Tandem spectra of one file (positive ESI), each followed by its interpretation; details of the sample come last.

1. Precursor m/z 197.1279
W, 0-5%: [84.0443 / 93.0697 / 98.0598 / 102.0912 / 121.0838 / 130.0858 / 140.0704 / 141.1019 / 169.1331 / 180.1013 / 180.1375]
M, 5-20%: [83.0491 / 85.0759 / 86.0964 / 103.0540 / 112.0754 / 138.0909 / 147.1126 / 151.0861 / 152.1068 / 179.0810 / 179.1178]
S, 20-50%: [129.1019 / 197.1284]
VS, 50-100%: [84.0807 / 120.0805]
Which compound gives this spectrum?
Composition C10H17N2O2+; not identified further. Retention time: 1.7 min.
Assigned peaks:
  197.1284: C10H17N2O2+ precursor
  179.1178: C10H15N2O+
  169.1331: C9H17N2O+
  152.1068: C9H14NO+
  151.0861: C8H11N2O+
  147.1126: C6H15N2O2+
  138.0909: C8H12NO+
  129.1019: C6H13N2O+
  120.0805: C8H10N+
  112.0754: C6H10NO+
  103.0540: C8H7+
  102.0912: C5H12NO+
  86.0964: C5H12N+
  85.0759: C4H9N2+
  84.0807: C5H10N+
  83.0491: C5H7O+

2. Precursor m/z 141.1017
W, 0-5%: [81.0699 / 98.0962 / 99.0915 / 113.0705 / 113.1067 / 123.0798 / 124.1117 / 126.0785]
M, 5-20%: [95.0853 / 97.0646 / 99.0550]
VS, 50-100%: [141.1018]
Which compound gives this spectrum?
Ion C7H13N2O+, likely [M+H]+ of C7H12N2O; structure open. Retention time: 2.0 min.
Chance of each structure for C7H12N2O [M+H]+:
  0.14 3-(Tert-butyl)-4,5-dihydro-1H-pyrazol-5-one, CC(C)(C)C1=NNC(=O)C1
  0.03 3-butyl-1,4-dihydropyrazol-5-one, CCCCC1=NNC(=O)C1
  0.03 5-(2-methylpropyl)-1,2-dihydropyrazol-3-one, CC(C)Cc1cc(=O)[nH][nH]1
  0.80 something else
Assigned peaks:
  141.1018: C7H13N2O+ precursor
  113.0705: C5H9N2O+
  99.0915: C5H11N2+
  99.0550: C4H7N2O+
  98.0962: C6H12N+
  97.0646: C6H9O+
  81.0699: C6H9+

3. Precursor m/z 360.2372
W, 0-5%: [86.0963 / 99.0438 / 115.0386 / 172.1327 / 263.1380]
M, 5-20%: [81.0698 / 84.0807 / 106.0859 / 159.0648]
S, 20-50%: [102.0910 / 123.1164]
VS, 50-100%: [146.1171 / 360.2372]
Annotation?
Ion C18H34NO6+, likely [M+H]+ of C18H33NO6; structure open. Retention time: 1.9 min.
Chance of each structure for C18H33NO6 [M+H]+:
  0.04 COC(=O)CCC(=O)OC1CC(C)(C)N(OCC(C)(C)O)C(C)(C)C1
  0.03 CC(C)(O)CON1C(C)(C)CC(OC(=O)CCCC(=O)O)CC1(C)C
  0.03 CC1(C)CC(O)CC(C)(C)N1CCOCCOC(=O)CCCC(=O)O (in silico)
  0.90 something else
Assigned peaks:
  360.2372: C18H34NO6+ precursor
  172.1327: C9H18NO2+
  159.0648: C7H11O4+
  146.1171: C7H16NO2+
  123.1164: C9H15+
  115.0386: C5H7O3+
  106.0859: C4H12NO2+
  102.0910: C5H12NO+
  99.0438: C5H7O2+
  86.0963: C5H12N+
  84.0807: C5H10N+
  81.0698: C6H9+

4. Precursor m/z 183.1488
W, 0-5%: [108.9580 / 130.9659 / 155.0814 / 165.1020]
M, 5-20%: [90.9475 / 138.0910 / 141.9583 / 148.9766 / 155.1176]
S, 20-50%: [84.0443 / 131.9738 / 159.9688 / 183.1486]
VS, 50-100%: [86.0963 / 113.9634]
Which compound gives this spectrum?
Ion C10H19N2O+, likely [M+H]+ of C10H18N2O; structure open. Retention time: 1.7 min.
Chance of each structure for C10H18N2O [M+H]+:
  0.23 C=CC=CC(=O)NCCCCCN
  0.77 something else
Assigned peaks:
  183.1486: C10H19N2O+ precursor
  155.1176: C8H15N2O+
  138.0910: C8H12NO+
  86.0963: C5H12N+
  84.0443: C4H6NO+

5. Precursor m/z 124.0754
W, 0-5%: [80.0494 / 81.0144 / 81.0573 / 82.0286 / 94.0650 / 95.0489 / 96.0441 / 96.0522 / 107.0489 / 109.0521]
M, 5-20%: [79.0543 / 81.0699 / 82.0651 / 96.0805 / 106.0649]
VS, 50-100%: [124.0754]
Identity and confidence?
Composition C7H10NO+; not identified further. Retention time: 1.7 min.
Assigned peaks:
  124.0754: C7H10NO+ precursor
  107.0489: C7H7O+
  106.0649: C7H8N+
  96.0805: C6H10N+
  96.0441: C5H6NO+
  94.0650: C6H8N+
  82.0651: C5H8N+
  82.0286: C4H4NO+
  81.0699: C6H9+
  80.0494: C5H6N+
  79.0543: C6H7+

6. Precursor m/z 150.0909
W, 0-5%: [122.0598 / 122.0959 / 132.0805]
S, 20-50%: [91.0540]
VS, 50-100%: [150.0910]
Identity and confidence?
Composition C9H12NO+; not identified further. Likely class: Benzene and substituted derivatives. Retention time: 1.9 min.
Assigned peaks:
  150.0910: C9H12NO+ precursor
  132.0805: C9H10N+
  122.0959: C8H12N+
  91.0540: C7H7+

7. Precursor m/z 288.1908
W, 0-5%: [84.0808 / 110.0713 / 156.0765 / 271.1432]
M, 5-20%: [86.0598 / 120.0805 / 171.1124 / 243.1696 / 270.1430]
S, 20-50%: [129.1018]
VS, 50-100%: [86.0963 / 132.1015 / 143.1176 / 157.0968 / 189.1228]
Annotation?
Ion C13H26N3O4+, likely [M+H]+ of C13H25N3O4; structure open. Likely class: Polypeptides. Retention time: 1.8 min.
Chance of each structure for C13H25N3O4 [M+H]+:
  0.23 Val-Gly-Leu, CC(C)CC(NC(=O)CNC(=O)C(N)C(C)C)C(=O)O
  0.16 Val-Gly-Ile, CCC(C)C(NC(=O)CNC(=O)C(N)C(C)C)C(=O)O
  0.61 something else
Assigned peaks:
  243.1696: C12H23N2O3+
  189.1228: C8H17N2O3+
  171.1124: C8H15N2O2+
  157.0968: C7H13N2O2+
  143.1176: C7H15N2O+
  132.1015: C6H14NO2+
  129.1018: C6H13N2O+
  120.0805: C8H10N+
  110.0713: C5H8N3+
  86.0963: C5H12N+
  86.0598: C4H8NO+

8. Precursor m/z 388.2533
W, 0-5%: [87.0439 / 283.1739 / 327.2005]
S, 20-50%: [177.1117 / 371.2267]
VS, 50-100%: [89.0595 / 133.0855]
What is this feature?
Octaethylene glycol, OCCOCCOCCOCCOCCOCCOCCOCCO; C16H34O9, [M+NH4]+. No standard was run. Likely class: Organooxygen compounds. Retention time: 1.9 min.
Chance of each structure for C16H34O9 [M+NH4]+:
  0.91 Octaethylene glycol, OCCOCCOCCOCCOCCOCCOCCOCCO
  0.09 something else
Assigned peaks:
  371.2267: C16H35O9+
  283.1739: C12H27O7+ (piece *OCCOCCOCCOCCOCCOCCO)
  177.1117: C8H17O4+ (piece *CCOCCOCCOCCO)
  133.0855: C6H13O3+ (piece *CCOCCOCCO)
  89.0595: C4H9O2+ (piece *CCOCCO)

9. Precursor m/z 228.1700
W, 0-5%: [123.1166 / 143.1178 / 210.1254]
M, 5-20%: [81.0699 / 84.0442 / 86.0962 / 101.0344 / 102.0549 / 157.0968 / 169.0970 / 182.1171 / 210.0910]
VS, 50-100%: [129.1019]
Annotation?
Tentative composition C11H22N3O2+. Retention time: 2.0 min.
Assigned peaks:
  182.1171: C10H16NO2+
  169.0970: C8H13N2O2+
  157.0968: C7H13N2O2+
  143.1178: C7H15N2O+
  129.1019: C6H13N2O+
  102.0549: C4H8NO2+
  101.0344: C3H5N2O2+
  86.0962: C5H12N+
  84.0442: C4H6NO+
  81.0699: C6H9+

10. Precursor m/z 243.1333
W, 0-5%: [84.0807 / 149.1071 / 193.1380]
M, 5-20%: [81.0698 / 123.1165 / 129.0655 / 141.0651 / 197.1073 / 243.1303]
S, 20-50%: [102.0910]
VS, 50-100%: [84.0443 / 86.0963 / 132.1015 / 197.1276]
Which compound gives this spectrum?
Composition C11H19N2O4+; not identified further. Likely class: Carboxylic acids and derivatives. Retention time: 1.9 min.
Chance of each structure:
  0.22 Pyroglutamylleucine, CC(C)CC(NC(=O)C1CCC(=O)N1)C(=O)O as [M+H]+
  0.11 CC(C)CC1NC(=O)C(CCC(=O)O)NC1=O as [M+H]+
  0.06 Glu-Leu, CC(C)CC(NC(=O)C(N)CCC(=O)O)C(=O)O as [M+H-H2O]+
  0.04 PyroglutamylIsoleucine, CCC(C)C(NC(=O)C1CCC(=O)N1)C(=O)O as [M+H]+
  0.57 something else
Assigned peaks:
  197.1276: C10H17N2O2+
  141.0651: C6H9N2O2+
  132.1015: C6H14NO2+
  129.0655: C5H9N2O2+
  123.1165: C9H15+
  102.0910: C5H12NO+
  86.0963: C5H12N+
  84.0443: C4H6NO+
  81.0698: C6H9+

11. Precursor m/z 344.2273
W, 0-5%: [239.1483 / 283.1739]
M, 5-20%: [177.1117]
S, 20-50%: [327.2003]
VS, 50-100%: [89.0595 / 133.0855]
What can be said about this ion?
heptaethylene glycol, OCCOCCOCCOCCOCCOCCOCCO; C14H30O8, [M+NH4]+. No standard was run. Likely class: Organooxygen compounds. Retention time: 1.7 min.
Chance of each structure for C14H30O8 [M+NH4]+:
  0.96 heptaethylene glycol, OCCOCCOCCOCCOCCOCCOCCO
  0.04 something else
Assigned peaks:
  327.2003: C14H31O8+
  283.1739: C12H27O7+ (piece *OCCOCCOCCOCCOCCOCCO)
  177.1117: C8H17O4+ (piece *CCOCCOCCOCCO)
  133.0855: C6H13O3+ (piece *CCOCCOCCO)
  89.0595: C4H9O2+ (piece *CCOCCO)

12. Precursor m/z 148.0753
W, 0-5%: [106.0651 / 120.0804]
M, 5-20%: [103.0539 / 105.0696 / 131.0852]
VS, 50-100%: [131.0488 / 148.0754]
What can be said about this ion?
Composition C9H10NO+; not identified further. Likely class: Cinnamic acids and derivatives. Retention time: 1.9 min.
Assigned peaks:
  148.0754: C9H10NO+ precursor
  131.0488: C9H7O+
  105.0696: C8H9+
  103.0539: C8H7+

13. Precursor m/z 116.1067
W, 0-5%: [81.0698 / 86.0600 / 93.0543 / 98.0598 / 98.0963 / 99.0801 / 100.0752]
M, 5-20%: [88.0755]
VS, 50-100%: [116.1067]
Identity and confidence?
Composition C6H14NO+; not identified further. Likely class: Fatty Acyls. Retention time: 1.7 min.
Assigned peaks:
  116.1067: C6H14NO+ precursor
  100.0752: C5H10NO+
  99.0801: C6H11O+
  98.0963: C6H12N+
  88.0755: C4H10NO+
  86.0600: C4H8NO+
  81.0698: C6H9+

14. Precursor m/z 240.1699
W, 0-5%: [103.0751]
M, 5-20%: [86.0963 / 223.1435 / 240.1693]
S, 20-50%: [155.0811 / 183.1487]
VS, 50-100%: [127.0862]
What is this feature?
Composition C12H22N3O2+; not identified further. Likely class: Carboxylic acids and derivatives. Retention time: 1.9 min.
Assigned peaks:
  240.1693: C12H22N3O2+ precursor
  223.1435: C12H19N2O2+
  183.1487: C10H19N2O+
  155.0811: C7H11N2O2+
  127.0862: C6H11N2O+
  86.0963: C5H12N+

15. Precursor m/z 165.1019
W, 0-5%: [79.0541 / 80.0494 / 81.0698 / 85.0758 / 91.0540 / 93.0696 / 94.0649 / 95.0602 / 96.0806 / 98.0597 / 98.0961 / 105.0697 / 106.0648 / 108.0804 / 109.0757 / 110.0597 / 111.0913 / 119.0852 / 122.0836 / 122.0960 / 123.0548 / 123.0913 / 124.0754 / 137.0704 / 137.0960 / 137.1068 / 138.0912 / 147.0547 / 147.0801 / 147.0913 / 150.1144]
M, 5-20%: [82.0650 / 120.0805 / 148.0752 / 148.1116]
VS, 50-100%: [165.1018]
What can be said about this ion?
Composition C9H13N2O+; not identified further. Retention time: 1.8 min.
Assigned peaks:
  165.1018: C9H13N2O+ precursor
  148.0752: C9H10NO+
  147.0913: C9H11N2+
  137.1068: C8H13N2+
  137.0704: C7H9N2O+
  124.0754: C7H10NO+
  123.0913: C7H11N2+
  123.0548: C6H7N2O+
  122.0960: C8H12N+
  120.0805: C8H10N+
  111.0913: C6H11N2+
  110.0597: C6H8NO+
  109.0757: C6H9N2+
  108.0804: C7H10N+
  106.0648: C7H8N+
  105.0697: C8H9+
  98.0961: C6H12N+
  98.0597: C5H8NO+
  96.0806: C6H10N+
  95.0602: C5H7N2+
  94.0649: C6H8N+
  93.0696: C7H9+
  91.0540: C7H7+
  85.0758: C4H9N2+
  82.0650: C5H8N+
  81.0698: C6H9+
  80.0494: C5H6N+
  79.0541: C6H7+

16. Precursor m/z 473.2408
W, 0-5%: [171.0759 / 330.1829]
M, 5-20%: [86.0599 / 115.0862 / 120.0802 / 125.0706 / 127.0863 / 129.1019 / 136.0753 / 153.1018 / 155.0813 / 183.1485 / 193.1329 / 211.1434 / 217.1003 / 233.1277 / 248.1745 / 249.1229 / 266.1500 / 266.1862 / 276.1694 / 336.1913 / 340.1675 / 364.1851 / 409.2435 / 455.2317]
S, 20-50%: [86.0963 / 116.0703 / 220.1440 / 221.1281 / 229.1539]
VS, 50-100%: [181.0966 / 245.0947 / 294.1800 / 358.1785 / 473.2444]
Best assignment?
Ion C21H37N4O6S+, likely [M+H]+ of C21H36N4O6S; structure open. Likely class: Polypeptides. Retention time: 1.8 min.
Chance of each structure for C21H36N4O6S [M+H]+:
  0.15 CC(C)CC(NC(=O)C1CCCN1C(=O)C(N)CCS(C)=O)C(=O)N1CCCC1C(=O)O (in silico)
  0.05 CCC(C)C(NC(=O)C1CCCN1C(=O)C(N)CCS(C)=O)C(=O)N1CCCC1C(=O)O (in silico)
  0.80 something else
Assigned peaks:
  473.2444: C21H37N4O6S+ precursor
  455.2317: C21H35N4O5S+
  409.2435: C20H33N4O5+
  364.1851: C18H26N3O5+
  358.1785: C16H28N3O4S+
  340.1675: C16H26N3O3S+
  336.1913: C17H26N3O4+
  330.1829: C15H28N3O3S+
  294.1800: C15H24N3O3+
  276.1694: C15H22N3O2+
  266.1862: C14H24N3O2+
  266.1500: C13H20N3O3+
  249.1229: C13H17N2O3+
  248.1745: C14H22N3O+
  233.1277: C13H17N2O2+
  229.1539: C11H21N2O3+
  221.1281: C12H17N2O2+
  220.1440: C12H18N3O+
  211.1434: C11H19N2O2+
  193.1329: C11H17N2O+
  183.1485: C10H19N2O+
  181.0966: C9H13N2O2+
  171.0759: C7H11N2O3+
  155.0813: C7H11N2O2+
  153.1018: C8H13N2O+
  136.0753: C8H10NO+
  129.1019: C6H13N2O+
  127.0863: C6H11N2O+
  125.0706: C6H9N2O+
  120.0802: C8H10N+
  116.0703: C5H10NO2+
  115.0862: C5H11N2O+
  86.0963: C5H12N+
  86.0599: C4H8NO+

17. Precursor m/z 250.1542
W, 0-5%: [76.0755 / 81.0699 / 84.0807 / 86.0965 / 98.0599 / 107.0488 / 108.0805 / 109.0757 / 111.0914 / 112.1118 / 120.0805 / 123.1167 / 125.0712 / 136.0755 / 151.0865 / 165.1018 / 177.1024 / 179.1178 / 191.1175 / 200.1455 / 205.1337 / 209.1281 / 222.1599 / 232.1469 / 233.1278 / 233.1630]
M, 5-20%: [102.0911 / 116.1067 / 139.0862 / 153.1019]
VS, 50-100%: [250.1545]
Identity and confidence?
Ion C13H20N3O2+, likely [M+H]+ of C13H19N3O2; structure open. Retention time: 2.0 min.
Assigned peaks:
  250.1545: C13H20N3O2+ precursor
  233.1278: C13H17N2O2+
  222.1599: C12H20N3O+
  209.1281: C11H17N2O2+
  205.1337: C12H17N2O+
  191.1175: C11H15N2O+
  179.1178: C10H15N2O+
  177.1024: C10H13N2O+
  165.1018: C9H13N2O+
  153.1019: C8H13N2O+
  151.0865: C8H11N2O+
  139.0862: C7H11N2O+
  136.0755: C8H10NO+
  125.0712: C6H9N2O+
  123.1167: C9H15+
  120.0805: C8H10N+
  116.1067: C6H14NO+
  112.1118: C7H14N+
  111.0914: C6H11N2+
  109.0757: C6H9N2+
  108.0805: C7H10N+
  107.0488: C7H7O+
  102.0911: C5H12NO+
  98.0599: C5H8NO+
  86.0965: C5H12N+
  84.0807: C5H10N+
  81.0699: C6H9+
  76.0755: C3H10NO+

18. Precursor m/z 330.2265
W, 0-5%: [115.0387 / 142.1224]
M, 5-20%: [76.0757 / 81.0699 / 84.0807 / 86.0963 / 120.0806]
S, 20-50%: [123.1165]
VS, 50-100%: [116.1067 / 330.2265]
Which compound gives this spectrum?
Ion C17H32NO5+, likely [M+H]+ of C17H31NO5; structure open. Likely class: Fatty Acyls. Retention time: 2.0 min.
Chance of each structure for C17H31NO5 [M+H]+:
  0.09 COCCN1C(C)(C)CC(OC(=O)CCCC(=O)O)CC1(C)C (in silico)
  0.06 COCCN1C(C)(C)CC(OC(=O)CCC(=O)OC)CC1(C)C (in silico)
  0.85 something else
Assigned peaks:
  330.2265: C17H32NO5+ precursor
  142.1224: C8H16NO+
  123.1165: C9H15+
  120.0806: C8H10N+
  116.1067: C6H14NO+
  115.0387: C5H7O3+
  86.0963: C5H12N+
  84.0807: C5H10N+
  81.0699: C6H9+
  76.0757: C3H10NO+

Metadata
Organism or sample type: Homo sapiens
MS platform: Q Exactive
Run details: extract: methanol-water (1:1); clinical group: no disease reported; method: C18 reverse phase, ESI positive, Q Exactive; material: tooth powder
Study: phase2 1000 teeth
